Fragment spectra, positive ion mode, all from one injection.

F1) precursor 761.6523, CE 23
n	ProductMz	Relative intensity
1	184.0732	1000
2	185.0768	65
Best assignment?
Lipid SM 38:0;O2 (C43H89N2O6P, [M+H]+); chains and positions are not fixed. It comes off at 481 s.
Peaks:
- 184.0732 C5H15NO4P+

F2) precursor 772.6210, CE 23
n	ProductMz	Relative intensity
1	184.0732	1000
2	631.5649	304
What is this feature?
Lipid PC O-36:2 (C44H86NO7P, [M+H]+); chains and positions are not fixed. It comes off at 482 s.
Peaks:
- 631.5649 C41H75O4+
- 184.0732 C5H15NO4P+

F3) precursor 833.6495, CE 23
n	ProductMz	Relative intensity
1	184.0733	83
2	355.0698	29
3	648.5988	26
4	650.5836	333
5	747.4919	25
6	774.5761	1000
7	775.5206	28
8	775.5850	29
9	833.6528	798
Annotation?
Lipid SM 42:3;O2 (C47H91N2O6P, [M+Na]+); chains and positions are not fixed. It comes off at 482 s.
Peaks:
- 833.6528 C47H91N2NaO6P+ (precursor)
- 774.5761 C44H82NNaO6P+

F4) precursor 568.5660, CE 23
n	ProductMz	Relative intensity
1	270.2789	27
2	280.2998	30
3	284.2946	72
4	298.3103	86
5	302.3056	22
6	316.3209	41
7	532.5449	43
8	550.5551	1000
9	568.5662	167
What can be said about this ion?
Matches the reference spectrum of Cer 36:0;O2: C36H73NO3, ion [M+H]+. Class: ceramide. It comes off at 483 s.
Peaks:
- 568.5662 C36H74NO3+ (precursor)
- 550.5551 C36H72NO2+
- 532.5449 C36H70NO+
- 302.3056 C18H40NO2+
- 284.2946 C18H38NO+

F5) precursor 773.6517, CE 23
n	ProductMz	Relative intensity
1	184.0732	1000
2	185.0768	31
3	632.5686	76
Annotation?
Lipid SM 39:1;O2 (C44H89N2O6P, [M+H]+); chains and positions are not fixed. It comes off at 483 s.
Peaks:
- 184.0732 C5H15NO4P+

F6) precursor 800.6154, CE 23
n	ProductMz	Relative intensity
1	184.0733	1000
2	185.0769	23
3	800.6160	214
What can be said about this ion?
C45H87NO8P+; most likely C45H86NO8P as [M+H]+. No structure assigned. Class: Glycerophospholipids. It comes off at 484 s.
Peaks:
- 800.6160 C45H87NO8P+ (precursor)
- 184.0733 C5H15NO4P+

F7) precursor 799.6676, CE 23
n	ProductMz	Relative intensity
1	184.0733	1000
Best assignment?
C46H92N2O6P+; most likely C46H91N2O6P as [M+H]+. No structure assigned. Class: Sphingolipids. It comes off at 485 s.
Peaks:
- 184.0733 C5H15NO4P+

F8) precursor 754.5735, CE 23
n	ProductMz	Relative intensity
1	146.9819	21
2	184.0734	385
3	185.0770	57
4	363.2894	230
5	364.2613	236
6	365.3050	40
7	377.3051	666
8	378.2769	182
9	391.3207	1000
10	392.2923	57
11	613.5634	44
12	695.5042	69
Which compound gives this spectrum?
The ion is C43H81NO7P+. Class: Glycerophospholipids. It comes off at 485 s.
Peaks:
- 392.2923 C20H43NO4P+
- 391.3207 C25H43O3+
- 378.2769 C19H41NO4P+
- 377.3051 C24H41O3+
- 365.3050 C23H41O3+
- 364.2613 C18H39NO4P+
- 363.2894 C23H39O3+
- 184.0734 C5H15NO4P+

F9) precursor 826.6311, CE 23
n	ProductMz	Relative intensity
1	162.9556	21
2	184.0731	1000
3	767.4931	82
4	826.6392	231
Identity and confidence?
The ion is C47H89NO8P+. Class: Glycerophospholipids. It comes off at 487 s.
Peaks:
- 826.6392 C47H89NO8P+ (precursor)
- 184.0731 C5H15NO4P+

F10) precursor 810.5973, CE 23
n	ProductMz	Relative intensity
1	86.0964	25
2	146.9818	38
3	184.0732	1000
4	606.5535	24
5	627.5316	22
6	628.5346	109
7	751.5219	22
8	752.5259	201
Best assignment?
The ion is C44H86NNaO8P+. Class: Glycerophospholipids. It comes off at 489 s.

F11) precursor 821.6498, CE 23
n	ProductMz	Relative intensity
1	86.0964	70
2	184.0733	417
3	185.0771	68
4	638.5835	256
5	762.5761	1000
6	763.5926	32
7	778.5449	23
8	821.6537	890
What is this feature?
C46H91N2NaO6P+; most likely C46H91N2O6P as [M+Na]+. No structure assigned. Class: Sphingolipids. It comes off at 489 s.
Peaks:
- 821.6537 C46H91N2NaO6P+ (precursor)
- 762.5761 C43H82NNaO6P+
- 638.5835 C41H77NNaO2+
- 86.0964 C5H12N+

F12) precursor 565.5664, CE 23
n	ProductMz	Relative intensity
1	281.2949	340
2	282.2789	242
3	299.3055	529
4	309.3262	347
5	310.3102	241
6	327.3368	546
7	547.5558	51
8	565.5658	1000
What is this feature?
The ion is C36H73N2O2+. It comes off at 490 s.
Peaks:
- 565.5658 C36H73N2O2+ (precursor)
- 547.5558 C36H71N2O+
- 327.3368 C20H43N2O+
- 310.3102 C20H40NO+
- 309.3262 C20H41N2+
- 299.3055 C18H39N2O+
- 282.2789 C18H36NO+
- 281.2949 C18H37N2+

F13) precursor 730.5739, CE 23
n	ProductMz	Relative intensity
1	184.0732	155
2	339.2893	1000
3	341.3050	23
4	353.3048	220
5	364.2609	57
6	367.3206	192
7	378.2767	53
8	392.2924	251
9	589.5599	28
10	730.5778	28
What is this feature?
The ion is C41H81NO7P+. Class: Glycerophospholipids. It comes off at 492 s.
Peaks:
- 730.5778 C41H81NO7P+ (precursor)
- 392.2924 C20H43NO4P+
- 378.2767 C19H41NO4P+
- 367.3206 C23H43O3+
- 364.2609 C18H39NO4P+
- 353.3048 C22H41O3+
- 339.2893 C21H39O3+
- 184.0732 C5H15NO4P+

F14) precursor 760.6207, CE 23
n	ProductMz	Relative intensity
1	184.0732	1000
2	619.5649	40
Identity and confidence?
Lipid PC O-35:1 (C43H86NO7P, [M+H]+); chains and positions are not fixed. It comes off at 492 s.
Peaks:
- 619.5649 C40H75O4+
- 184.0732 C5H15NO4P+

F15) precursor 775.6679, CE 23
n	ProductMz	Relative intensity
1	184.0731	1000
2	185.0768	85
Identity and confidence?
C44H92N2O6P+; most likely C44H91N2O6P as [M+H]+. No structure assigned. Class: Sphingolipids. It comes off at 496 s.
Peaks:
- 184.0731 C5H15NO4P+

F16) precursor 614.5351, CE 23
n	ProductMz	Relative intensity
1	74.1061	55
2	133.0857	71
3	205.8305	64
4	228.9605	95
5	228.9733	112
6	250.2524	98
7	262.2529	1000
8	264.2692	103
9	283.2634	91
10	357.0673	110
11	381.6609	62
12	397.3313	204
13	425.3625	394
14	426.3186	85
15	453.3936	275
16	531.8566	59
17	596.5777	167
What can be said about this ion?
The ion is C36H72NO6+. Class: Glycerolipids. It comes off at 497 s.
Peaks:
- 453.3936 C28H53O4+
- 425.3625 C26H49O4+
- 397.3313 C24H45O4+
- 283.2634 C18H35O2+
- 264.2692 C18H34N+
- 262.2529 C18H32N+
- 250.2524 C17H32N+

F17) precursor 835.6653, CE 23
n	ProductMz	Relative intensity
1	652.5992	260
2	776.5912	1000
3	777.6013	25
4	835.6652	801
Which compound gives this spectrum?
Lipid SM 42:2;O2 (C47H93N2O6P, [M+Na]+); chains and positions are not fixed. It comes off at 498 s.
Peaks:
- 835.6652 C47H93N2NaO6P+ (precursor)
- 776.5912 C44H84NNaO6P+
- 652.5992 C42H79NNaO2+

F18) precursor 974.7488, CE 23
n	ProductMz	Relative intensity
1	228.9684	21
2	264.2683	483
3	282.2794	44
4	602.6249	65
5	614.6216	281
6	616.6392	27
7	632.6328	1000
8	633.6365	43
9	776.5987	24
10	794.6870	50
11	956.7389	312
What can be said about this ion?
Hex2Cer 18:1;O2/24:0, C54H103NO13, [M+H]+ (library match). Compound class: dihexosylceramide. It comes off at 500 s.
Peaks:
- 794.6870 C48H92NO7+
- 632.6328 C42H82NO2+
- 614.6216 C42H80NO+
- 602.6249 C41H80NO+
- 282.2794 C18H36NO+
- 264.2683 C18H34N+

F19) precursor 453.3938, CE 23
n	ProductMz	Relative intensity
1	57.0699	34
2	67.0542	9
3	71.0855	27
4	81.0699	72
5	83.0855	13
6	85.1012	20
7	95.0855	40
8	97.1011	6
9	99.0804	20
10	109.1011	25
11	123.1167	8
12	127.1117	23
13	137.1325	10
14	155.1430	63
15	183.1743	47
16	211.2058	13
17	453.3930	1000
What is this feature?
The ion is C28H53O4+. It comes off at 501 s.
Peaks:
- 453.3930 C28H53O4+ (precursor)
- 211.2058 C14H27O+
- 183.1743 C12H23O+
- 155.1430 C10H19O+
- 137.1325 C10H17+
- 127.1117 C8H15O+
- 123.1167 C9H15+
- 109.1011 C8H13+
- 99.0804 C6H11O+
- 97.1011 C7H13+
- 95.0855 C7H11+
- 85.1012 C6H13+
- 83.0855 C6H11+
- 81.0699 C6H9+
- 71.0855 C5H11+
- 67.0542 C5H7+
- 57.0699 C4H9+

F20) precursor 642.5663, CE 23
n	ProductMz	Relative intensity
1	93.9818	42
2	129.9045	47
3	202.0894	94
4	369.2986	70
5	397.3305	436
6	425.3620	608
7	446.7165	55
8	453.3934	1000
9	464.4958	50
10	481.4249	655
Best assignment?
Ion formula probably C38H76NO6+. It comes off at 504 s.
Peaks:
- 481.4249 C30H57O4+
- 453.3934 C28H53O4+
- 425.3620 C26H49O4+
- 397.3305 C24H45O4+
- 369.2986 C22H41O4+

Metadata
Sample origin: Homo sapiens
Instrument: Thermo Orbitrap Exploris 240
Treatment: mock infection
Time: 48 hours post infection
Strain: HFF-hTERT fibroblasts
Material: cultured fibroblast cells
Run details: chromatography: Reversed phase; Phenomenex Kinetex C18 (100 x 2.1mm,2.6um); sample source: Primary human fibroblast cells (HFF)
Project: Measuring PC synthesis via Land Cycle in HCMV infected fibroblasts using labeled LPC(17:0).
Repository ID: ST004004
